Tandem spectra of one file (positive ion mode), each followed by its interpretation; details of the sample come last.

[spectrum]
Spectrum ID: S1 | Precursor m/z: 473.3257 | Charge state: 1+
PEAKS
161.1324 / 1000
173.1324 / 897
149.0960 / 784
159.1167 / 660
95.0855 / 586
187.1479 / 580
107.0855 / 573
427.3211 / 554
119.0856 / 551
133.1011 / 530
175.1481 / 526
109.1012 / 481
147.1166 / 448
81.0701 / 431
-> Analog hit: Platanic acid | CC(=O)C1CCC2(C(=O)O)CCC3(C)C(CCC4C5(C)CCC(O)C(C)(C)C5CCC43C)C12 | [M+H]+ | delta +13.9793 | +O -H2. Formula C29H44O5, [M+H]+. Likely change: CH2 oxidized to a carbonyl. The scaffold is a hypothesis. RT = 5.1 min.
Fragment ions: 81.0701 C6H9+; 95.0855 C7H11+; 107.0855 C8H11+; 109.1012 C8H13+; 119.0856 C9H11+; 133.1011 C10H13+; 147.1166 C11H15+; 149.0960 C10H13O+; 159.1167 C12H15+; 161.1324 C12H17+; 173.1324 C13H17+; 175.1481 C13H19+; 187.1479 C14H19+; 427.3211 C28H43O3+ (loss of CH2O2)

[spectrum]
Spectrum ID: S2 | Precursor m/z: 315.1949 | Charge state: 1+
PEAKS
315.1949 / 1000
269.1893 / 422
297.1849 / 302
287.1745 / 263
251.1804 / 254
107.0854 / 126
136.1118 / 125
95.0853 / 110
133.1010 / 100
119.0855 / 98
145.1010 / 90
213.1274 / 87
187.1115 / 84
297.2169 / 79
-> The ion is C20H27O3+. RT = 5.1 min.
Fragment ions: 95.0853 C7H11+; 107.0854 C8H11+; 119.0855 C9H11+; 133.1010 C10H13+; 145.1010 C11H13+; 187.1115 C13H15O+; 213.1274 C15H17O+; 251.1804 C19H23+ (loss of CH2O2 + H2O); 269.1893 C19H25O+ (loss of CH2O2); 297.1849 C20H25O2+ (loss of H2O); 315.1949 C20H27O3+ (precursor)

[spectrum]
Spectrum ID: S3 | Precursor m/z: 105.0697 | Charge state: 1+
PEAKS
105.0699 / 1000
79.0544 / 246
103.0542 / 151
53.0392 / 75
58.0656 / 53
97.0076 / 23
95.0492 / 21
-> The ion is C8H9+. RT = 5.1 min.
Fragment ions: 53.0392 C4H5+ (loss of C4H4); 79.0544 C6H7+ (loss of C2H2); 105.0699 C8H9+ (precursor)

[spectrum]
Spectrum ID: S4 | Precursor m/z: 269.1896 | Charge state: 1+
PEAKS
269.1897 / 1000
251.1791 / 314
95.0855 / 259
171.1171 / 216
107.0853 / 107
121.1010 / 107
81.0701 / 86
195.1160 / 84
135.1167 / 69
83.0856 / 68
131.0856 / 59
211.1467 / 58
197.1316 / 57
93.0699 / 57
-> The ion is C19H25O+. RT = 5.0 min.
Fragment ions: 81.0701 C6H9+; 83.0856 C6H11+; 93.0699 C7H9+; 95.0855 C7H11+; 107.0853 C8H11+; 121.1010 C9H13+; 131.0856 C10H11+; 135.1167 C10H15+; 171.1171 C13H15+ (loss of C6H10O); 195.1160 C15H15+ (loss of C4H10O); 197.1316 C15H17+ (loss of C4H8O); 251.1791 C19H23+ (loss of H2O); 269.1897 C19H25O+ (precursor)

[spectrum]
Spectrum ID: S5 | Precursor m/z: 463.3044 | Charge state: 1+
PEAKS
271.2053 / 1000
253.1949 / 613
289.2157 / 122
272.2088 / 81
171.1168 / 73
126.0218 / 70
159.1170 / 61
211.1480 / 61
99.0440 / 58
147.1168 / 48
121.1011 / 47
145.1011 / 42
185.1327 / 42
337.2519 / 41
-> Ion C27H43O6+, likely [M+H]+ of C27H42O6; structure open. RT = 5.1 min.
Fragment ions: 99.0440 C5H7O2+; 121.1011 C9H13+; 145.1011 C11H13+; 147.1168 C11H15+; 159.1170 C12H15+; 171.1168 C13H15+; 185.1327 C14H17+; 211.1480 C16H19+; 253.1949 C19H25+; 271.2053 C19H27O+; 289.2157 C19H29O2+; 337.2519 C24H33O+

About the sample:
Sample origin: Mus musculus
Instrument: Q Exactive
Study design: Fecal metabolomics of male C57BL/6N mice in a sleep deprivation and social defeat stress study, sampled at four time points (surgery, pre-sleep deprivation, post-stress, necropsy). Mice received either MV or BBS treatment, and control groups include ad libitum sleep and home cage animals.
Time: surgery
Method: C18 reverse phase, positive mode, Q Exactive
Latitude and longitude as deposited: 42.06 N, 87.67 W
Extract: methanol-water (1:1)
Strain: C57BL/6N
Sleep: sleep deprivation
Treatment: MV
Material: stool
Project: ONR Primary - Stool
